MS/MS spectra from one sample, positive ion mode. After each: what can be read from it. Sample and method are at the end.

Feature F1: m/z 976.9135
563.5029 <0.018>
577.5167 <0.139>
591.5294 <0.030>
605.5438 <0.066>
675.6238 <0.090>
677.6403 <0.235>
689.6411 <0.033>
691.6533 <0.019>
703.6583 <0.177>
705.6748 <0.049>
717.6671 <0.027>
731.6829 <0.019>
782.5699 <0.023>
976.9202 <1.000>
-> C62H122NO6+; most likely C62H118O6 as [M+NH4]+. No structure assigned. Class: Glycerolipids. (p = 0.99). Observed at 11.8 min.
Peaks:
  563.5029 = C36H67O4+
  577.5167 = C37H69O4+
  675.6238 = C44H83O4+
  677.6403 = C44H85O4+
  689.6411 = C45H85O4+
  703.6583 = C46H87O4+
  705.6748 = C46H89O4+
  717.6671 = C46H87NO4+•
  976.9202 = C62H122NO6+ precursor

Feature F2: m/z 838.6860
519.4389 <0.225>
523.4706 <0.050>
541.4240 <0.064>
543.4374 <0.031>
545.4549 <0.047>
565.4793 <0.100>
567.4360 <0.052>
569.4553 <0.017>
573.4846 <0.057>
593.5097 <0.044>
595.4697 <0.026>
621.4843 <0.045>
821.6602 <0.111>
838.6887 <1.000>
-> [M+NH4]+ of TG 50:7, C53H88O6 (rule-based lipid annotation). Observed at 9.4 min.
Peaks:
  519.4389 = C33H59O4+
  523.4706 = C33H63O4+
  541.4240 = C35H57O4+
  543.4374 = C35H59O4+
  545.4549 = C35H61O4+
  565.4793 = C35H65O5+
  569.4553 = C37H61O4+
  573.4846 = C37H65O4+
  593.5097 = C37H69O5+
  595.4697 = C39H63O4+
  621.4843 = C41H65O4+
  821.6602 = C53H89O6+ (NH3 lost)
  838.6887 = C53H92NO6+ precursor

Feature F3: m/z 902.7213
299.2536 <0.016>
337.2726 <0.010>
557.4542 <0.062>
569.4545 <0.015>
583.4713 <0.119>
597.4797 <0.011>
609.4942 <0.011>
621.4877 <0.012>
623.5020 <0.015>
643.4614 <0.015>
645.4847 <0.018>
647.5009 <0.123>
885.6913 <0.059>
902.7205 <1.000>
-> triacylglycerol; TG 55:10; C58H92O6; [M+NH4]+. Observed at 9.6 min.
Peaks:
  337.2726 = C21H37O3+
  557.4542 = C36H61O4+
  569.4545 = C37H61O4+
  583.4713 = C38H63O4+
  621.4877 = C41H65O4+
  623.5020 = C41H67O4+
  643.4614 = C42H61NO4+•
  645.4847 = C43H65O4+
  647.5009 = C43H67O4+
  885.6913 = C58H93O6+ (NH3 lost)
  902.7205 = C58H96NO6+ precursor

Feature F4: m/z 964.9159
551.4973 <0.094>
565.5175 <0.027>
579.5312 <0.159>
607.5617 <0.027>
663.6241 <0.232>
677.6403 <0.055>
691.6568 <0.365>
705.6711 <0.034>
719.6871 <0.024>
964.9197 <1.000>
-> Best ion formula, uncertain: C61H122NO6+. Observed at 11.9 min.
Peaks:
  565.5175 = C36H69O4+
  579.5312 = C37H71O4+
  607.5617 = C39H75O4+
  663.6241 = C43H83O4+
  677.6403 = C44H85O4+
  691.6568 = C45H87O4+
  705.6711 = C46H89O4+
  719.6871 = C47H91O4+
  964.9197 = C61H122NO6+ precursor

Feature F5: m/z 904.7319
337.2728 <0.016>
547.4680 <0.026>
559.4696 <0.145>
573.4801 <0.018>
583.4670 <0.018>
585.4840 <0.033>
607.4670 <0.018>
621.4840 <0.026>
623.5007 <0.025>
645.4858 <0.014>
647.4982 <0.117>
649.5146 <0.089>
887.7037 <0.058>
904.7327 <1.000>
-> Composition C58H98NO6+; not identified further. Class: Glycerolipids. (p = 0.99). Observed at 9.8 min.
Peaks:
  337.2728 = C21H37O3+
  547.4680 = C35H63O4+
  559.4696 = C36H63O4+
  585.4840 = C38H65O4+
  621.4840 = C41H65O4+
  623.5007 = C41H67O4+
  645.4858 = C43H65O4+
  649.5146 = C43H69O4+
  904.7327 = C58H98NO6+ precursor

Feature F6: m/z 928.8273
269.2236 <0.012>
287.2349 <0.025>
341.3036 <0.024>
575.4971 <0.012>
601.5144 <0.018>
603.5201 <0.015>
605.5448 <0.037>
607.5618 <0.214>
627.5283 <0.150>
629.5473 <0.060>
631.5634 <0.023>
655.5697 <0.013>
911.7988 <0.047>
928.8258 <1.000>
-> Composition C59H110NO6+; not identified further. Class: Glycerolipids. (p = 0.99). Observed at 10.9 min.
Peaks:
  287.2349 = C20H31O+
  341.3036 = C21H41O3+
  607.5618 = C39H75O4+
  629.5473 = C41H73O4+
  631.5634 = C41H75O4+
  655.5697 = C43H75O4+
  928.8258 = C59H110NO6+ precursor

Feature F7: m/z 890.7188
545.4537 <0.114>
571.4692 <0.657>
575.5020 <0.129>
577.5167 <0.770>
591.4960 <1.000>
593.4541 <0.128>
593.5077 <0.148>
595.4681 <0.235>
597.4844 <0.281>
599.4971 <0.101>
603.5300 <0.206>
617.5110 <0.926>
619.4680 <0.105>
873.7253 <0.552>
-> Composition C57H96NO6+; not identified further. Class: Glycerolipids. (p = 0.99). Observed at 9.6 min.
Peaks:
  545.4537 = C35H61O4+
  571.4692 = C37H63O4+
  575.5020 = C37H67O4+
  577.5167 = C37H69O4+
  591.4960 = C37H67O5+
  593.4541 = C39H61O4+
  595.4681 = C39H63O4+
  597.4844 = C39H65O4+
  617.5110 = C39H69O5+
  619.4680 = C41H63O4+
  873.7253 = C57H95NO5+•

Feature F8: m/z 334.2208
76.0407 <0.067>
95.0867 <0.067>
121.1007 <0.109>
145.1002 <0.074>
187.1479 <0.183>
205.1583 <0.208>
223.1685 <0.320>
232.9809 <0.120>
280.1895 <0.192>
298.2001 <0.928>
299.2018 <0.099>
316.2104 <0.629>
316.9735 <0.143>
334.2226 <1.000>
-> C16H32NO6+ fits the precursor and fragments; [M+H]+ of C16H31NO6. Structure not assigned. Observed at 12.5 min.
Peaks:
  95.0867 = C7H11+
  121.1007 = C9H13+
  145.1002 = C11H13+ (C5H19NO6 lost)
  187.1479 = C14H19+ (C2H13NO6 lost)
  205.1583 = C14H21O+ (C2H11NO5 lost)
  223.1685 = C14H23O2+ (C2H9NO4 lost)
  280.1895 = C16H26NO3+ (3 H2O lost)
  298.2001 = C16H28NO4+ (2 H2O lost)
  316.2104 = C16H30NO5+ (H2O lost)
  334.2226 = C16H32NO6+ precursor

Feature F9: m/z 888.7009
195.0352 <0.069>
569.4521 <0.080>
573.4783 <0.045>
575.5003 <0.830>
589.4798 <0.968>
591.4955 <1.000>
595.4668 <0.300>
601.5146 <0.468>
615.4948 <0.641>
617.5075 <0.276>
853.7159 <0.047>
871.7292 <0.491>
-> Level 3: TG 54:10 | C57H90O6 | [M+NH4]+. Observed at 9.3 min.
Peaks:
  575.5003 = C37H67O4+
  589.4798 = C37H65O5+
  591.4955 = C37H67O5+
  601.5146 = C39H69O4+
  615.4948 = C39H67O5+

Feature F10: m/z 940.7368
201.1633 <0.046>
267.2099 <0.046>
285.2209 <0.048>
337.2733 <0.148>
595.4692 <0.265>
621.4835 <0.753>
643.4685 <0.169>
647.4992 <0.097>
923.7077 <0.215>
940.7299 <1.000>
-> Level 3: TG 58:12 | C61H94O6 | [M+NH4]+. Only the total of carbons and double bonds is known. Observed at 9.6 min.
Peaks:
  201.1633 = C15H21+
  267.2099 = C20H27+
  285.2209 = C20H29O+
  337.2733 = C21H37O3+
  595.4692 = C39H63O4+
  621.4835 = C41H65O4+
  643.4685 = C43H63O4+
  647.4992 = C43H67O4+
  923.7077 = C61H95O6+ (NH3 lost)
  940.7299 = C61H98NO6+ precursor

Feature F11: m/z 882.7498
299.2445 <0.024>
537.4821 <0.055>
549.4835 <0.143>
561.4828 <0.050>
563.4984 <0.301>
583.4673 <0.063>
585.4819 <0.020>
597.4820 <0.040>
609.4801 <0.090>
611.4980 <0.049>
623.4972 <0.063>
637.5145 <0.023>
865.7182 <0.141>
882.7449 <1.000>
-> Formula only (level 4): ion C56H100NO6+; adduct uncertain. Observed at 10.1 min.
Peaks:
  637.5145 = C42H69O4+
  882.7449 = C56H100NO6+ precursor

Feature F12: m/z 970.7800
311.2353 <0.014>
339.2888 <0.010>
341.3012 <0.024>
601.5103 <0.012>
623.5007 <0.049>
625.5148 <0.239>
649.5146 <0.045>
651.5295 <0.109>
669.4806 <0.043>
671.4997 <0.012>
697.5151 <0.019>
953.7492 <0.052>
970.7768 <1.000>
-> The ion is best explained as C63H104NO6+. Observed at 10.2 min.
Peaks:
  311.2353 = C22H31O+
  339.2888 = C21H39O3+
  623.5007 = C41H67O4+
  625.5148 = C41H69O4+
  649.5146 = C43H69O4+
  671.4997 = C45H67O4+
  697.5151 = C47H69O4+
  970.7768 = C63H104NO6+ precursor

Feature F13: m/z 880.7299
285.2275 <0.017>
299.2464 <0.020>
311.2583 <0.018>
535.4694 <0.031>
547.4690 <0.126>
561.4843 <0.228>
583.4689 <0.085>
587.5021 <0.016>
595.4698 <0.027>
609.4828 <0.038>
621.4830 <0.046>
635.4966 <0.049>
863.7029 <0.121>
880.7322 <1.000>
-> Composition C56H98NO6+; not identified further. Class: Glycerolipids. (p = 0.96). Observed at 9.9 min.
Peaks:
  311.2583 = C19H35O3+
  535.4694 = C34H63O4+
  547.4690 = C35H63O4+
  561.4843 = C36H65O4+
  583.4689 = C38H63O4+
  587.5021 = C38H67O4+
  595.4698 = C39H63O4+
  880.7322 = C56H98NO6+ precursor

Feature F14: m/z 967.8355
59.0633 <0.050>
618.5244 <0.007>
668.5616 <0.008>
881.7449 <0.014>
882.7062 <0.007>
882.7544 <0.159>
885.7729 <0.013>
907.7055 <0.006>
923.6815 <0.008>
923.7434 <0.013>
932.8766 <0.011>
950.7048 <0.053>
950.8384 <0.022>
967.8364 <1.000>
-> Composition C61H111N2O6+; not identified further. Another ion of the same compound would help confirm this. (p = 0.94). Observed at 10.6 min.
Peaks:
  668.5616 = C43H74NO4+
  882.7544 = C56H100NO6+ (C5H11N lost)
  885.7729 = C60H101O4+ (CH10N2O2 lost)
  950.8384 = C61H110N2O5+•
  967.8364 = C61H111N2O6+ precursor

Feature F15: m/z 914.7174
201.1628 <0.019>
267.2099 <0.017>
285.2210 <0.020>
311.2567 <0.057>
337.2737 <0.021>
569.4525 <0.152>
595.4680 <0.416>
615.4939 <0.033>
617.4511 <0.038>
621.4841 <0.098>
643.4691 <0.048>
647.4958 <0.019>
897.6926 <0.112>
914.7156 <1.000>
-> triacylglycerol; TG 56:11; C59H92O6; [M+NH4]+. Sum composition; the individual chains are not resolved. Observed at 9.5 min.
Peaks:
  201.1628 = C15H21+
  267.2099 = C20H27+
  285.2210 = C20H29O+
  311.2567 = C19H35O3+
  337.2737 = C21H37O3+
  569.4525 = C37H61O4+
  595.4680 = C39H63O4+
  615.4939 = C39H67O5+
  621.4841 = C41H65O4+
  643.4691 = C43H63O4+
  897.6926 = C59H93O6+ (NH3 lost)
  914.7156 = C59H96NO6+ precursor

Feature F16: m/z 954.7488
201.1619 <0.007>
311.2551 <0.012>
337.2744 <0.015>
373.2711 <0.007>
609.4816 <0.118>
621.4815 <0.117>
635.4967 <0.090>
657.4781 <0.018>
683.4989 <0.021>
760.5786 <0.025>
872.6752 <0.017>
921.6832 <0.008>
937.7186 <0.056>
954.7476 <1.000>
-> Level 4: C62H100NO6+. Observed at 9.8 min.
Peaks:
  337.2744 = C21H37O3+
  373.2711 = C24H37O3+
  657.4781 = C43H63NO4+•
  683.4989 = C46H67O4+
  872.6752 = C56H90NO6+ (C6H10 lost)
  954.7476 = C62H100NO6+ precursor

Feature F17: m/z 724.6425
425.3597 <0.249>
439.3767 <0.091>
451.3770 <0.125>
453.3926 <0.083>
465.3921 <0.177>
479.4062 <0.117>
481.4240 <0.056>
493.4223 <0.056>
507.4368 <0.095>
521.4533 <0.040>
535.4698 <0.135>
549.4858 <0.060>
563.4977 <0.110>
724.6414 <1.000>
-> [M+NH4]+ of TG 41:1, C44H82O6 (rule-based lipid annotation). Observed at 9.4 min.
Peaks:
  425.3597 = C26H49O4+
  439.3767 = C27H51O4+
  451.3770 = C28H51O4+
  453.3926 = C28H53O4+
  465.3921 = C29H53O4+
  479.4062 = C30H55O4+
  481.4240 = C30H57O4+
  493.4223 = C31H57O4+
  521.4533 = C33H61O4+
  535.4698 = C34H63O4+ (C10H23NO2 lost)
  549.4858 = C35H65O4+ (C9H21NO2 lost)
  724.6414 = C44H86NO6+ precursor

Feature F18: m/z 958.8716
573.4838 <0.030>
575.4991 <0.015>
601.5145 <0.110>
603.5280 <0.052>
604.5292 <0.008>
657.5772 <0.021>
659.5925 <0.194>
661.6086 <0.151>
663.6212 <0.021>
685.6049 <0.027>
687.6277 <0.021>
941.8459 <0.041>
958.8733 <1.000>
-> Composition C61H116NO6+; not identified further. Class: Glycerolipids. (p = 1.00). Observed at 11.2 min.
Peaks:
  573.4838 = C37H65O4+
  657.5772 = C43H77O4+
  659.5925 = C43H79O4+
  661.6086 = C43H81O4+
  685.6049 = C44H79NO4+•
  687.6277 = C45H83O4+
  958.8733 = C61H116NO6+ precursor

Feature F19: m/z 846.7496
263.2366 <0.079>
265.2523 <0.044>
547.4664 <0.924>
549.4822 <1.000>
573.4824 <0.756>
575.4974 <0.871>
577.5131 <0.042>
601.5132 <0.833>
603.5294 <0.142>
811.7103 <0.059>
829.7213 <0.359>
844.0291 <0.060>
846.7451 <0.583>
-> Level 4: C53H100NO6+. Observed at 10.2 min.
Peaks:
  263.2366 = C18H31O+
  265.2523 = C18H33O+
  846.7451 = C53H100NO6+ precursor

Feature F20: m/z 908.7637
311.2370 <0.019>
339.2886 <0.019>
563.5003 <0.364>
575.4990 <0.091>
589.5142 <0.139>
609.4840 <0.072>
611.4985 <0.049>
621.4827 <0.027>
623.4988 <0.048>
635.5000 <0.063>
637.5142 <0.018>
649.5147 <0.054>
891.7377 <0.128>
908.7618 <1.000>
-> triacylglycerol; TG 55:7; C58H98O6; [M+NH4]+. Observed at 10.2 min.
Peaks:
  311.2370 = C22H31O+
  339.2886 = C21H39O3+
  563.5003 = C36H67O4+
  609.4840 = C40H65O4+
  623.4988 = C41H67O4+
  635.5000 = C42H67O4+
  649.5147 = C43H69O4+
  891.7377 = C58H99O6+ (NH3 lost)
  908.7618 = C58H102NO6+ precursor

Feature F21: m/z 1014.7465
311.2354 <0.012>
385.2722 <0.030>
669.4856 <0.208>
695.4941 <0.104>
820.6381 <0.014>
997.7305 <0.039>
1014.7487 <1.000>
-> Composition C67H100NO6+; not identified further. Class: Glycerolipids. (p = 0.92). Observed at 9.6 min.
Peaks:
  311.2354 = C22H31O+
  385.2722 = C25H37O3+
  669.4856 = C45H65O4+
  695.4941 = C46H65NO4+•
  820.6381 = C59H82NO+ (C8H18O5 lost)
  997.7305 = C67H97O6+ (NH3 lost)
  1014.7487 = C67H100NO6+ precursor

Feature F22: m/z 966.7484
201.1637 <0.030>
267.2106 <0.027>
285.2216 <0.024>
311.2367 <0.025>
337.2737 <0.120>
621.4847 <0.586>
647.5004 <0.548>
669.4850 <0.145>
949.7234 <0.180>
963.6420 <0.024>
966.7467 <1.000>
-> triacylglycerol; TG 60:13; C63H96O6; [M+NH4]+. Observed at 9.7 min.
Peaks:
  201.1637 = C15H21+
  267.2106 = C20H27+
  285.2216 = C20H29O+
  311.2367 = C22H31O+
  337.2737 = C21H37O3+
  621.4847 = C41H65O4+
  647.5004 = C43H67O4+
  669.4850 = C45H65O4+
  949.7234 = C63H97O6+ (NH3 lost)
  966.7467 = C63H100NO6+ precursor

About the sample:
Organism: Homo sapiens
Treatment: aromatase inhibitor therapy
Clinical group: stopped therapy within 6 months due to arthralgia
Material: serum
Time: 3 months
Method: positive mode
Data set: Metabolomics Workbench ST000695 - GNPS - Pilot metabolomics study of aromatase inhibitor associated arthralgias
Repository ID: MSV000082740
